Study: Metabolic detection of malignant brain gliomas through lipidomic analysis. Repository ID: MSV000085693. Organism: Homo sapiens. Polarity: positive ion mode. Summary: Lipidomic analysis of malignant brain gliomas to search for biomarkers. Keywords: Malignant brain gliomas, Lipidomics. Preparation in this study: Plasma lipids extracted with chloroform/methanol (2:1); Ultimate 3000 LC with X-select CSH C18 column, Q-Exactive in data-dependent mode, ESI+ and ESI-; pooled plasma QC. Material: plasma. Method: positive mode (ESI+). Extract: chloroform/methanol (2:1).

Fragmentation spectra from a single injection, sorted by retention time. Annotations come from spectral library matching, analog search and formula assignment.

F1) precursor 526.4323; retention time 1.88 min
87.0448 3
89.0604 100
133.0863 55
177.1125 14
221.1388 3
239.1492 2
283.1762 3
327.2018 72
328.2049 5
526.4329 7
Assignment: C27H60NO8+; most likely C27H56O8 as [M+NH4]+. No structure assigned. Likely class: Organooxygen compounds. Estimated probability 0.91.
Structure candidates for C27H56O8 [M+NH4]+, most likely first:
CCCCCCCCCCCCCOCCOCCOCCOCCOCCOCCOCCO, p=0.18
CCCCCCCCCCCC(C)OCCOCCOCCOCCOCCOCCOCCO (in silico), p=0.06
not listed, p=0.76
Peaks:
327.2018: C14H31O8+
526.4329: C27H60NO8+ precursor

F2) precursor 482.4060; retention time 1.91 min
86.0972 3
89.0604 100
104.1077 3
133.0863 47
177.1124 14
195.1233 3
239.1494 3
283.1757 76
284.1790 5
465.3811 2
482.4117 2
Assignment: C25H56NO7+; most likely C25H52O7 as [M+NH4]+. No structure assigned. Estimated probability 0.92.
Structure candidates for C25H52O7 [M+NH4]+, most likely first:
CCCCCCCCCCCCCOCCOCCOCCOCCOCCOCCO, p=0.28
CCCCCCCCCCCC(C)OCCOCCOCCOCCOCCOCCO (in silico), p=0.06
not listed, p=0.66
Peaks:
283.1757: C12H27O7+
482.4117: C25H56NO7+ precursor

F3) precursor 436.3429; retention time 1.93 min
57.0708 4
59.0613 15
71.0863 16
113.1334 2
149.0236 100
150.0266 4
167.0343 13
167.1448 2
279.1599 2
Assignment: C26H46NO4+; most likely C26H42O4 as [M+NH4]+. No structure assigned. Estimated probability 0.95.
Peaks:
57.0708: C4H9+
71.0863: C5H11+
149.0236: C8H5O3+
167.0343: C8H7O4+

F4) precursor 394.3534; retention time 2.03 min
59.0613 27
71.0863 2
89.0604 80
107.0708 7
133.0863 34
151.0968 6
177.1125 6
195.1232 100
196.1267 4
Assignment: C21H48NO5+; most likely C21H44O5 as [M+NH4]+. No structure assigned. Likely class: Organooxygen compounds. Estimated probability 0.97.
Structure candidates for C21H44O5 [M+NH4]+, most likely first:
2-[2-[2-(2-tridecoxyethoxy)ethoxy]ethoxy]ethanol, CCCCCCCCCCCCCOCCOCCOCCOCCO, p=0.31
CCCCCCCCCCCC(C)OCCOCCOCCOCCO (in silico), p=0.03
not listed, p=0.66
Peaks:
107.0708: C4H11O3+
151.0968: C6H15O4+
195.1232: C8H19O5+

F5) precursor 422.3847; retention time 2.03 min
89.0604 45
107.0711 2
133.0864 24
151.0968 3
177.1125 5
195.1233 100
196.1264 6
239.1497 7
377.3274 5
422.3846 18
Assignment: C23H52NO5+; most likely C23H48O5 as [M+NH4]+. No structure assigned. Estimated probability 0.93.
Structure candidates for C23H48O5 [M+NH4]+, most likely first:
2-[2-[2-(2-pentadecoxyethoxy)ethoxy]ethoxy]ethanol, CCCCCCCCCCCCCCCOCCOCCOCCOCCO, p=0.48
not listed, p=0.52
Peaks:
195.1233: C8H19O5+
377.3274: C21H45O5+ loss of C2H7N
422.3846: C23H52NO5+ precursor

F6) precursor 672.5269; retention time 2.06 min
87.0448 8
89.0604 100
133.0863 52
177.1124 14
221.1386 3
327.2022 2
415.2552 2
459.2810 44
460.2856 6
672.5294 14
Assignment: C34H74NO11+; most likely C34H70O11 as [M+NH4]+. No structure assigned. Likely class: Organooxygen compounds. Estimated probability 0.93.
Structure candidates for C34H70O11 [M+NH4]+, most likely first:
CCCCCCCCCCCCCCOCCOCCOCCOCCOCCOCCOCCOCCOCCOCCO, p=0.28
CCCCCCCCCCCCC(C)OCCOCCOCCOCCOCCOCCOCCOCCOCCOCCO (in silico), p=0.05
not listed, p=0.67
Peaks:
87.0448: C4H7O2+
89.0604: C4H9O2+
133.0863: C6H13O3+
177.1124: C8H17O4+
459.2810: C20H43O11+
672.5294: C34H74NO11+ precursor

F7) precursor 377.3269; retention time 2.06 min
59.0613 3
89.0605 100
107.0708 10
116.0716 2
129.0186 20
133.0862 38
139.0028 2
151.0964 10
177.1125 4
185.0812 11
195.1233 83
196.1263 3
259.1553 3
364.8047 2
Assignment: C21H45O5+; most likely C21H44O5 as [M+H]+. No structure assigned. Likely class: Organooxygen compounds. Estimated probability 0.96.
Structure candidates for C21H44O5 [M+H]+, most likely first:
2-[2-[2-(2-tridecoxyethoxy)ethoxy]ethoxy]ethanol, CCCCCCCCCCCCCOCCOCCOCCOCCO, p=0.46
2-[2-[2-[2-(11-methyldodecoxy)ethoxy]ethoxy]ethoxy]ethanol, CC(C)CCCCCCCCCCOCCOCCOCCOCCO, p=0.03
not listed, p=0.51
Peaks:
107.0708: C4H11O3+
151.0964: C6H15O4+
195.1233: C8H19O5+

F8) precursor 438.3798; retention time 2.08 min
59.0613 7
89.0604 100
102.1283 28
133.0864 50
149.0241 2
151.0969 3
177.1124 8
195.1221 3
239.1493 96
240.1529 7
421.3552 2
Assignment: Ion formula C23H52NO6+; adduct and structure open. Likely class: Organooxygen compounds. Estimated probability 0.96.
Peaks:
239.1493: C10H23O6+

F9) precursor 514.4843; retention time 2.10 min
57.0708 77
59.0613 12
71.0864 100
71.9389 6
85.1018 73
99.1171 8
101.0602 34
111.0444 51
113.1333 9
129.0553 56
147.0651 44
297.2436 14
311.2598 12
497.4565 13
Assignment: C31H64NO4+; most likely C31H60O4 as [M+NH4]+. No structure assigned. Likely class: Fatty Acyls. Estimated probability 0.99.
Structure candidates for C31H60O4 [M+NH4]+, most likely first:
1-O-dodecyl 6-O-tridecyl hexanedioate, CCCCCCCCCCCCCOC(=O)CCCCC(=O)OCCCCCCCCCCCC, p=0.11
CC(C)CCCCCCCCCCOC(=O)CCCCC(=O)OCCCCCCCCCC(C)C (in silico), p=0.04
not listed, p=0.85
Peaks:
57.0708: C4H9+
71.0864: C5H11+
85.1018: C6H13+
99.1171: C7H15+
101.0602: C5H9O2+
111.0444: C6H7O2+
113.1333: C8H17+
129.0553: C6H9O3+
147.0651: C6H11O4+

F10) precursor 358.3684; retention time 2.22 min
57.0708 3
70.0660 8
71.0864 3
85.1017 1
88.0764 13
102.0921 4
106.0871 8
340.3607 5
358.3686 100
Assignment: Ion formula C22H48NO2+; adduct and structure open. Estimated probability 1.00.
Peaks:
57.0708: C4H9+
71.0864: C5H11+
85.1017: C6H13+
358.3686: C22H48NO2+ precursor

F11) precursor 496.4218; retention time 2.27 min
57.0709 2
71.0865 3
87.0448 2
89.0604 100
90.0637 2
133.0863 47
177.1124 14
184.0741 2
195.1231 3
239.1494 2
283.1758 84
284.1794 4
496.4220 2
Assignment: C26H58NO7+; most likely C26H54O7 as [M+NH4]+. No structure assigned. Likely class: Organooxygen compounds. Estimated probability 0.92.
Structure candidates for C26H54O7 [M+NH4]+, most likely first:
3,6,9,12,15,18-Hexaoxadotriacontan-1-ol, CCCCCCCCCCCCCCOCCOCCOCCOCCOCCOCCO, p=0.30
CCCCCCCCCCCCC(C)OCCOCCOCCOCCOCCOCCO (in silico), p=0.07
not listed, p=0.63
Peaks:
283.1758: C12H27O7+
496.4220: C26H58NO7+ precursor

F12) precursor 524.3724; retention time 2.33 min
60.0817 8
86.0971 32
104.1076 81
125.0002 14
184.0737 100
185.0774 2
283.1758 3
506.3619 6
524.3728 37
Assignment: [M+H]+ of LPC 18:0, C26H54NO7P (rule-based lipid annotation).
Peaks:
60.0817: C3H10N+
86.0971: C5H12N+
104.1076: C5H14NO+
125.0002: C2H6O4P+
184.0737: C5H15NO4P+
506.3619: C26H53NO6P+ loss of H2O
524.3728: C26H55NO7P+ precursor

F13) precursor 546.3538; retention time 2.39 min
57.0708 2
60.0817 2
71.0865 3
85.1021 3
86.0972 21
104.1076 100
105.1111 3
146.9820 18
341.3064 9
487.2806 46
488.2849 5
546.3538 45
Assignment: Ion formula C26H54NNaO7P+; adduct and structure open. Likely class: Glycerophospholipids. Estimated probability 1.00.
Peaks:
86.0972: C5H12N+
104.1076: C5H14NO+
146.9820: C2H5NaO4P+
341.3064: C21H41O3+
487.2806: C23H45NaO7P+ loss of C3H9N
546.3538: C26H54NNaO7P+ precursor

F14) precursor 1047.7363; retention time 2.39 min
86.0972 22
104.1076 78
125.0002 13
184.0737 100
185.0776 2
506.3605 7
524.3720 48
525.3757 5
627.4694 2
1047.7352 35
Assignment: Ion formula C52H109N2O14P2+; adduct and structure open. Likely class: Glycerophospholipids. Estimated probability 0.99.
Peaks:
86.0972: C5H12N+
104.1076: C5H14NO+
125.0002: C2H6O4P+
184.0737: C5H15NO4P+
1047.7352: C52H109N2O14P2+ precursor

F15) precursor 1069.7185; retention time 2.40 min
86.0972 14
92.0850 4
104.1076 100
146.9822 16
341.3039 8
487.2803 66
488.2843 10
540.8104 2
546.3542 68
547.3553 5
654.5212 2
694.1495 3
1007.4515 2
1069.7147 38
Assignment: Ion formula C52H108N2NaO14P2+; adduct and structure open. Estimated probability 0.99.
Peaks:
86.0972: C5H12N+
104.1076: C5H14NO+
146.9822: C2H5NaO4P+
1069.7147: C52H108N2NaO14P2+ precursor

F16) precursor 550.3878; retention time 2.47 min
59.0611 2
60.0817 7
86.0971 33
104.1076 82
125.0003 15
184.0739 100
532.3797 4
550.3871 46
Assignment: LPC 20:1, C28H56NO7P, [M+H]+; lysophosphatidylcholine by its class-specific fragments. Double-bond position and branching are not determined.
Peaks:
60.0817: C3H10N+
86.0971: C5H12N+
104.1076: C5H14NO+
125.0003: C2H6O4P+
184.0739: C5H15NO4P+
550.3871: C28H57NO7P+ precursor

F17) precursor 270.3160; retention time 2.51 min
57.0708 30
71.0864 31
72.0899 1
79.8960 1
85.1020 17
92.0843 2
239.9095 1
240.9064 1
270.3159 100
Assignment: Ion formula C18H40N+; adduct and structure open. Likely class: Organonitrogen compounds. Estimated probability 1.00.
Peaks:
57.0708: C4H9+
71.0864: C5H11+
85.1020: C6H13+
270.3159: C18H40N+ precursor

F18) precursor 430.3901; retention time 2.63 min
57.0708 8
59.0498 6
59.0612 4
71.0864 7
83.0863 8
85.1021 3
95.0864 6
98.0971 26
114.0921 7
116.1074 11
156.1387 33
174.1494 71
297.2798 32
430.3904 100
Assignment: C25H52NO4+; most likely C25H51NO4 as [M+H]+. No structure assigned. Likely class: Fatty Acyls. Estimated probability 0.96.
Structure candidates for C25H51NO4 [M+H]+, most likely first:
CCCCCCCCCCCCCCCC(=O)OC(C)CN(CC(C)O)CC(C)O (in silico), p=0.19
not listed, p=0.81
Peaks:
57.0708: C4H9+
59.0498: C3H7O+
71.0864: C5H11+
83.0863: C6H11+
85.1021: C6H13+
95.0864: C7H11+
98.0971: C6H12N+
114.0921: C6H12NO+
116.1074: C6H14NO+
156.1387: C9H18NO+
174.1494: C9H20NO2+
297.2798: C19H37O2+
430.3904: C25H52NO4+ precursor

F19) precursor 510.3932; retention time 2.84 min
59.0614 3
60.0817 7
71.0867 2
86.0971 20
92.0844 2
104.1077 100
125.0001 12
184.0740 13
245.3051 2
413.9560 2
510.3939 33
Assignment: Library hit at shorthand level: LPC O-18:0 | C26H56NO6P | [M+H]+. The spectrum gives chain length, not branching or attachment site.
Peaks:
60.0817: C3H10N+
71.0867: C5H11+
86.0971: C5H12N+
104.1077: C5H14NO+
125.0001: C2H6O4P+
184.0740: C5H15NO4P+
510.3939: C26H57NO6P+ precursor

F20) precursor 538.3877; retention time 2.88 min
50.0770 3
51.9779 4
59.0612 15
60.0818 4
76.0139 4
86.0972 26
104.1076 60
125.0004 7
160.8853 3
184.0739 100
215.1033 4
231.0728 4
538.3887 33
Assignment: [M+H]+ of LPC 19:0, C27H56NO7P (rule-based lipid annotation). The spectrum gives chain length, not branching or attachment site.
Peaks:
60.0818: C3H10N+
86.0972: C5H12N+
104.1076: C5H14NO+
125.0004: C2H6O4P+
184.0739: C5H15NO4P+
538.3887: C27H57NO7P+ precursor

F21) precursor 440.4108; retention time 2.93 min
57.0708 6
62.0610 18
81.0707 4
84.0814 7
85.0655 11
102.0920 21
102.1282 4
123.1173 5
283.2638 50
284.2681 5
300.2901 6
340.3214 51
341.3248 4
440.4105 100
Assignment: C27H54NO3+; most likely C27H53NO3 as [M+H]+. No structure assigned. Likely class: Fatty Acyls. Estimated probability 0.97.
Structure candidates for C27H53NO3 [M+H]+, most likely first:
CCCCCCCCCCCCCCCC(=O)OCCN1C(C)(C)CC(O)CC1(C)C (in silico), p=0.20
not listed, p=0.80
Peaks:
57.0708: C4H9+
62.0610: C2H8NO+
81.0707: C6H9+
84.0814: C5H10N+
85.0655: C5H9O+
102.0920: C5H12NO+
102.1282: C6H16N+
123.1173: C9H15+
283.2638: C18H35O2+
300.2901: C18H38NO2+
340.3214: C21H42NO2+
440.4105: C27H54NO3+ precursor

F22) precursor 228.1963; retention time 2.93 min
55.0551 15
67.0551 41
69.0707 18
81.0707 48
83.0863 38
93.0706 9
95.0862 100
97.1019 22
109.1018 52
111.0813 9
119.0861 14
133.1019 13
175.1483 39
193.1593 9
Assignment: Ion formula C13H26NO2+; adduct and structure open. Likely class: Fatty Acyls. Estimated probability 1.00.
Peaks:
55.0551: C4H7+
67.0551: C5H7+
69.0707: C5H9+
81.0707: C6H9+
83.0863: C6H11+
93.0706: C7H9+
95.0862: C7H11+
97.1019: C7H13+
109.1018: C8H13+
111.0813: C7H11O+
119.0861: C9H11+
133.1019: C10H13+ loss of C3H13NO2
175.1483: C13H19+ loss of 2 H2O + NH3
193.1593: C13H21O+ loss of H2O + NH3

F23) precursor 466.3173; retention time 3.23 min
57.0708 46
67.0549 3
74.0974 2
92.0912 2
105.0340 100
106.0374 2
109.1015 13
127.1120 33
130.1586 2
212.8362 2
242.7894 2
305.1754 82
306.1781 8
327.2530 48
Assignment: C26H44NO6+; most likely C26H40O6 as [M+NH4]+. No structure assigned. Estimated probability 1.00.
Structure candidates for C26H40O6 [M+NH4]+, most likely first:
2,3-di(octanoyloxy)propyl benzoate, CCCCCCCC(=O)OCC(COC(=O)c1ccccc1)OC(=O)CCCCCCC, p=0.49
CCCCCCCC(=O)OCC(COC(=O)CCCCCCC)OC(=O)c1ccccc1 (in silico), p=0.04
not listed, p=0.47
Peaks:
57.0708: C4H9+
105.0340: C7H5O+
109.1015: C8H13+
127.1120: C8H15O+
305.1754: C18H25O4+

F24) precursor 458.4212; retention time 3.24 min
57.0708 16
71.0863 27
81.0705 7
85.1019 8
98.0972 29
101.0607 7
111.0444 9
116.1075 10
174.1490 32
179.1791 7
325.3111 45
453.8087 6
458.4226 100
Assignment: Ion formula C27H56NO4+; adduct and structure open. Likely class: Fatty Acyls. Estimated probability 0.97.
Structure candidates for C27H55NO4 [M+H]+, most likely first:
CCCCCCCCCCCCCCCCCC(=O)OC(C)CN(CC(C)O)CC(C)O (in silico), p=0.12
not listed, p=0.88
Peaks:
57.0708: C4H9+
71.0863: C5H11+
81.0705: C6H9+
85.1019: C6H13+
98.0972: C6H12N+
101.0607: C5H9O2+
111.0444: C6H7O2+
116.1075: C6H14NO+
174.1490: C9H20NO2+
325.3111: C21H41O2+
458.4226: C27H56NO4+ precursor

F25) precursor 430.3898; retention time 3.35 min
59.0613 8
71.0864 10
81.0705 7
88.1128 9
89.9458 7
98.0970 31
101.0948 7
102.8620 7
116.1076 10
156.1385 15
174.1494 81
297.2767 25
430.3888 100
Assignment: C25H52NO4+; most likely C25H51NO4 as [M+H]+. No structure assigned. Likely class: Fatty Acyls. Estimated probability 0.94.
Structure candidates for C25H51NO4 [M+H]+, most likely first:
CCCCCCCCCCCCCCCC(=O)OC(C)CN(CC(C)O)CC(C)O (in silico), p=0.19
not listed, p=0.81
Peaks:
71.0864: C5H11+
81.0705: C6H9+
88.1128: C5H14N+
98.0970: C6H12N+
116.1076: C6H14NO+
156.1385: C9H18NO+
174.1494: C9H20NO2+
430.3888: C25H52NO4+ precursor

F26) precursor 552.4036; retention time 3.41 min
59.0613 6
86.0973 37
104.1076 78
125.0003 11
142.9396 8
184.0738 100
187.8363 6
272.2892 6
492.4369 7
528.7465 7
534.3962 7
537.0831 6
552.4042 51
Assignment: Lipid: LPC 20:0 (C28H58NO7P, [M+H]+). The spectrum gives chain length, not branching or attachment site.
Peaks:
86.0973: C5H12N+
104.1076: C5H14NO+
125.0003: C2H6O4P+
184.0738: C5H15NO4P+
534.3962: C28H57NO6P+ loss of H2O
552.4042: C28H59NO7P+ precursor

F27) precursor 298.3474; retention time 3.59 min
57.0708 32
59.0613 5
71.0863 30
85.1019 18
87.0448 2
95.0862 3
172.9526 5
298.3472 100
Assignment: Ion formula C20H44N+; adduct and structure open. Estimated probability 1.00.
Peaks:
57.0708: C4H9+
71.0863: C5H11+
85.1019: C6H13+
298.3472: C20H44N+ precursor

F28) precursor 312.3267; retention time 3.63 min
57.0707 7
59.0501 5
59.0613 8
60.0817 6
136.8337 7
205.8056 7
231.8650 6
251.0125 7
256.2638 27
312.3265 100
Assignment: Ion formula C20H42NO+; adduct and structure open. Estimated probability 0.91.
Structure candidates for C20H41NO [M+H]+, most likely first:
Palmitamide, N-isobutyl-, CCCCCCCCCCCCCCCC(=O)NCC(C)C, p=0.09
N-tert-butylhexadecanamide, CCCCCCCCCCCCCCCC(=O)NC(C)(C)C, p=0.08
not listed, p=0.83
Peaks:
57.0707: C4H9+
59.0501: C3H7O+
60.0817: C3H10N+
256.2638: C16H34NO+ loss of C4H8
312.3265: C20H42NO+ precursor

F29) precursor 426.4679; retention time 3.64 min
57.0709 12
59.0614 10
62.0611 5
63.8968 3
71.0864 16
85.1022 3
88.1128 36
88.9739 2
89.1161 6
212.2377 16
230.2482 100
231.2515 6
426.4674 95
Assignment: Ion formula C28H60NO+; adduct and structure open. Estimated probability 0.94.
Peaks:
57.0709: C4H9+
62.0611: C2H8NO+
71.0864: C5H11+
88.1128: C5H14N+
212.2377: C14H30N+
230.2482: C14H32NO+
426.4674: C28H60NO+ precursor

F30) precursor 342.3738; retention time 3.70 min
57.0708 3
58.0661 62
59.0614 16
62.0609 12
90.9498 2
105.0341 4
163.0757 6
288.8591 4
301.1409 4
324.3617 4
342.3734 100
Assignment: Ion formula C22H48NO+; adduct and structure open. Likely class: Organonitrogen compounds. Estimated probability 0.97.
Peaks:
57.0708: C4H9+
58.0661: C3H8N+
62.0609: C2H8NO+
342.3734: C22H48NO+ precursor

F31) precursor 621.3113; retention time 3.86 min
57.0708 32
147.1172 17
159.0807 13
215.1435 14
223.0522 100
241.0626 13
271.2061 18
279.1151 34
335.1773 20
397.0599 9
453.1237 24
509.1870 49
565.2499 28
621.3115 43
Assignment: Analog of Bis (2,4-di-tert-butylphenyl) pentaerythritol diphosphite (CC(C)(C)c1ccc(OP2OCC3(CO2)COP(Oc2ccc(C(C)(C)C)cc2C(C)(C)C)OC3)c(C(C)(C)C)c1); mass difference +15.9949, +O. So [M+H]+ of C33H50O7P2. The link is tentative.
Peaks:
57.0708: C4H9+
147.1172: C11H15+
159.0807: C11H11O+
215.1435: C15H19O+
223.0522: C11H12O3P+
241.0626: C11H14O4P+
271.2061: C19H27O+
279.1151: C15H20O3P+
335.1773: C12H33O6P2+
453.1237: C21H27O7P2+
509.1870: C25H35O7P2+
621.3115: C33H51O7P2+ precursor

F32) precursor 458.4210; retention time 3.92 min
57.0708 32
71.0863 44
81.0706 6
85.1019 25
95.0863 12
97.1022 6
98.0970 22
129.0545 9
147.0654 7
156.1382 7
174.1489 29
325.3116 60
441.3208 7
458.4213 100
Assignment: Ion formula C27H56NO4+; adduct and structure open. Estimated probability 0.98.
Peaks:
57.0708: C4H9+
71.0863: C5H11+
81.0706: C6H9+
85.1019: C6H13+
95.0863: C7H11+
97.1022: C7H13+
98.0970: C6H12N+
129.0545: C6H9O3+
147.0654: C6H11O4+
156.1382: C9H18NO+
174.1489: C9H20NO2+
325.3116: C21H41O2+
458.4213: C27H56NO4+ precursor

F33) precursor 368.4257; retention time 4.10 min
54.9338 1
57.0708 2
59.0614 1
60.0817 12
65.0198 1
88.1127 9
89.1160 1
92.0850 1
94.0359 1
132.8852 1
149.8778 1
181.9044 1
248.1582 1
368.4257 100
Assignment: Ion formula C25H54N+; adduct and structure open. Estimated probability 0.95.
Structure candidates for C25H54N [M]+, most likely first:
docosyl(trimethyl)azanium, CCCCCCCCCCCCCCCCCCCCCC[N+](C)(C)C, p=0.14
diethyl-icosyl-methylazanium, CCCCCCCCCCCCCCCCCCCC[N+](C)(CC)CC, p=0.05
not listed, p=0.81
Peaks:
57.0708: C4H9+
60.0817: C3H10N+
88.1127: C5H14N+
368.4257: C25H54N+ precursor
